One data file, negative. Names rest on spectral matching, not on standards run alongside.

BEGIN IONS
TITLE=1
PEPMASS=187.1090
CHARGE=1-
61.9882 11
68.9562 3
73.0407 22 C2H5N2O- (loss of C6H10O2)
99.9257 7
115.9211 5
130.0871 77 C6H12NO2- (loss of C2H3NO)
141.8681 29
143.1190 51 C7H15N2O- (loss of CO2)
159.8788 26
159.8905 4
166.0655 4
187.1087 100 precursor
END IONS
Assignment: The ion is C8H15N2O3-. Likely class: Carboxylic acids and derivatives. It comes off at 218 s. Collision energy 30.

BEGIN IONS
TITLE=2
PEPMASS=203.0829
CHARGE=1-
72.0091 19 C2H2NO2- (loss of C9H9N)
74.0211 4
74.0248 33 C2H4NO2- glycinate
116.0504 96 C8H6N- (loss of C3H5NO2)
142.0659 25 C10H8N- (loss of CH3NO2)
159.0920 30 C10H11N2- (loss of CO2)
160.0406 7
186.0569 6
203.0825 100 precursor
END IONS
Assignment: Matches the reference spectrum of Tryptophan. Formula C11H12N2O2, ion [M-H]-, structure NC(Cc1c[nH]c2ccccc12)C(=O)O. Class: Indoles and derivatives. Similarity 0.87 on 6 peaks. It comes off at 220 s. Collision energy 30.

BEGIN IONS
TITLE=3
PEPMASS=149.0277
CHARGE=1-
59.0138 100 C2H3O2- (loss of C3H6OS)
83.0137 10 C4H3O2- (loss of CH6OS)
89.0064 11 C3H5OS- (loss of C2H4O2)
118.1160 4
149.0277 19 precursor
END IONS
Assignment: The ion is C5H9O3S-. It comes off at 222 s. Collision energy 30.

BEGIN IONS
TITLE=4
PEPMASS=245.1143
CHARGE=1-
61.9883 7
68.9015 11
109.0169 5
113.0353 16 C4H5N2O2- (loss of C6H12O3)
114.0557 14 C5H8NO2- (loss of C5H9NO3)
130.0870 100 C6H12NO2- (loss of C4H5NO3)
140.0716 11 C7H10NO2- (loss of C3H7NO3)
156.1030 6 C8H14NO2- (loss of C2H3NO3)
166.0869 6 C9H12NO2- (loss of CH5NO3)
183.1139 17 C9H15N2O2- (loss of CH2O3)
201.0401 5
210.0768 19 C10H12NO4- (loss of H2O + NH3)
227.1041 44 C10H15N2O4- (loss of H2O)
END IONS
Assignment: C10H17N2O5-; most likely C10H18N2O5 as [M-H]-. No structure assigned. Likely class: Carboxylic acids and derivatives. It comes off at 225 s. Collision energy 30.
Chance of each structure for C10H18N2O5 [M-H]-: 0.16 aspartylleucine, CC(C)CC(NC(=O)C(N)CC(=O)O)C(=O)O; 0.14 Asp-Ile, CCC(C)C(NC(=O)C(N)CC(=O)O)C(=O)O; 0.70 none of these

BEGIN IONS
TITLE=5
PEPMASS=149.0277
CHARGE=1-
57.0346 5 C3H5O- (loss of C2H4O2S)
59.0139 4 C2H3O2- (loss of C3H6OS)
69.9403 6
92.9290 5
101.0242 37 C4H5O3- (loss of CH4S)
149.0276 100 precursor
END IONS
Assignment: C5H9O3S-; most likely C5H10O3S as [M-H]-. No structure assigned. It comes off at 238 s. Collision energy 30.
Chance of each structure for C5H10O3S [M-H]-: 0.48 2-hydroxy-4-(methylthio)butanoate, CSCCC(O)C(=O)O; 0.13 4-hydroxy-4-methylsulfanylbutanoic acid, CSC(O)CCC(=O)O; 0.07 5-(hydroxymethyl)-3-methyloxathiolan-4-ol, CC1SOC(CO)C1O; 0.32 none of these

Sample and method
Instrument: Thermo Scientific Q Exactive Plus
Accession: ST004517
